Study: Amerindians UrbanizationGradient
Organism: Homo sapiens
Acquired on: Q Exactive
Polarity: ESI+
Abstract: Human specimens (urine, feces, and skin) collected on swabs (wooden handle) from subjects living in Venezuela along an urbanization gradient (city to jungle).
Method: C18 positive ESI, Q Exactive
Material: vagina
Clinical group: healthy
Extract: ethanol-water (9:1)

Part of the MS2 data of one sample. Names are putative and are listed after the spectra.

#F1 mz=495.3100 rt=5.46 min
# > 25 %
57.070 [C4H9+] 71.086 [C5H11+] 155.011 [C3H8O5P+] 341.306 [C21H41O3+]
# ≤ 25 %
57.034 [C3H5O+] 67.055 [C5H7+] 69.070 [C5H9+] 81.070 [C6H9+] 83.086 [C6H11+] 85.101 [C6H13+] 89.060 [C4H9O2+] 95.086 [C7H11+] 97.101 [C7H13+] 98.984 [H4O4P+] 104.107 109.101 [C8H13+] 111.117 [C8H15+] 123.117 [C9H15+] 137.000 [C3H6O4P+] 184.074 342.309 477.298 [C24H46O7P+ (loss of H2O)]
#F2 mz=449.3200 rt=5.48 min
# > 25 %
57.070 [C4H9+] 67.055 [C5H7+] 69.070 [C5H9+] 71.086 [C5H11+] 81.070 [C6H9+] 83.086 [C6H11+] 85.029 [C4H5O2+] 85.101 [C6H13+] 89.060 93.070 [C7H9+] 95.086 [C7H11+] 97.101 [C7H13+] 107.086 [C8H11+] 109.101 [C8H13+] 121.101 123.117 [C9H15+] 133.101 135.117 [C10H15+] 145.101 [C11H13+] 385.310 [C26H41O2+ (loss of H4N2S)] 403.318 413.350
#F3 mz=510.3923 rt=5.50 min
# > 25 %
104.107 [C5H14NO+]
# ≤ 25 %
60.081 [C3H10N+] 86.097 [C5H12N+] 125.000 [C2H6O4P+] 184.074 [C5H15NO4P+] 510.392 [C26H57NO6P+ precursor]
#F4 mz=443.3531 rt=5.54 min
# > 25 %
57.070 [C4H9+] 67.055 [C5H7+] 69.070 [C5H9+] 71.086 [C5H11+] 81.070 [C6H9+] 83.086 [C6H11+] 93.070 [C7H9+] 95.086 [C7H11+] 97.065 [C6H9O+] 97.101 [C7H13+] 107.086 [C8H11+] 109.101 [C8H13+] 119.086 121.101 123.117 [C9H15+] 133.101 135.117 [C10H15+] 137.133 [C10H17+] 147.117 149.133 [C11H17+] 159.117 425.297
#F5 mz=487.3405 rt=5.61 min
# > 25 %
69.070 [C5H9+] 81.070 [C6H9+] 83.086 [C6H11+] 95.086 [C7H11+] 97.101 [C7H13+] 109.101 [C8H13+] 423.327 [C29H43O2+ (loss of CH2O2 + H2O)] 469.332 [C30H45O4+ (loss of H2O)]
# ≤ 25 %
57.070 [C4H9+] 67.055 [C5H7+] 97.065 [C6H9O+] 107.086 [C8H11+] 111.117 [C8H15+] 121.101 123.117 [C9H15+] 125.060 [C7H9O2+] 135.117 [C10H15+] 137.133 [C10H17+] 143.071 [C7H11O3+] 327.290 [C20H39O3+] 451.343 470.335
#F6 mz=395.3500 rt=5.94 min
# > 25 %
57.070 [C4H9+] 67.055 [C5H7+] 69.070 [C5H9+] 71.086 [C5H11+] 81.070 [C6H9+] 83.086 [C6H11+] 85.101 [C6H13+] 87.044 93.070 [C7H9+] 95.086 [C7H11+] 97.101 [C7H13+] 107.086 [C8H11+] 109.101 [C8H13+] 121.101 123.117 [C9H15+] 133.101 135.117 [C10H15+] 145.101 147.117 149.133 [C11H17+] 159.117 377.341 [C25H45O2+ (loss of H2O)]
#F7 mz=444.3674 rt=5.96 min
# > 25 %
69.070 [C5H9+] 71.086 [C5H11+] 81.070 [C6H9+] 83.086 [C6H11+] 95.086 [C7H11+] 97.065 [C6H9O+] 125.060 [C7H9O2+] 143.071 [C7H11O3+] 291.268
# ≤ 25 %
57.070 [C4H9+] 67.055 [C5H7+] 73.029 [C3H5O2+] 85.101 [C6H13+] 97.101 [C7H13+] 107.086 [C8H11+] 109.101 [C8H13+] 111.117 [C8H15+] 123.117 [C9H15+] 267.269 [C18H35O+] 425.341 426.345 427.351
#F8 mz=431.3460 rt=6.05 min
# > 25 %
413.337 [C23H45N2O4+ (loss of H2O)] 431.352 [C23H47N2O5+ precursor]
# ≤ 25 %
57.070 [C4H9+] 69.070 [C5H9+] 71.086 [C5H11+] 81.070 [C6H9+] 83.086 [C6H11+] 85.102 [C6H13+] 95.086 [C7H11+] 97.101 [C7H13+] 107.086 [C8H11+] 109.102 [C8H13+] 111.117 [C8H15+] 119.086 [C9H11+] 121.101 123.117 [C9H15+] 133.101 135.117 [C10H15+] 149.132 [C11H17+] 159.117 [C12H15+] 255.174 395.326 [C23H43N2O3+ (loss of 2 H2O)]

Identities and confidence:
F1 (495.3100): The ion is C24H48O8P+. Likely class: Glycerophospholipids.
F2 (449.3200): The ion is C26H45N2O2S+. Another ion of the same compound would help confirm this. (p = 0.91)
F3 (510.3923): C26H56NO6P, seen as [M+H]+: LPC O-18:0. Branching and the place of the chain on the backbone are not determined. Class: ether lysophosphatidylcholine.
F4 (443.3531): Level 3: related to FA 22:1, with +C7H4O (+104.0262 Da). That gives C29H46O3 ([M+H]+). The link is tentative.
F5 (487.3405): Best ion formula, uncertain: C30H47O5+. Another ion of the same compound would help confirm this.
F6 (395.3500): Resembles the [M+H]+ spectrum of FA 22:1 (m/z 339.3258); the precursor differs by +C3H4O. Ion C25H47O3+, neutral C25H46O3. The formula is firmer than the structure.
F7 (444.3674): Ion C25H50NO5+, likely [M+NH4]+ of C25H46O5; structure open.
F8 (431.3460): Ion C23H47N2O5+; neutral C23H46N2O5, RDBE 2; structure open.
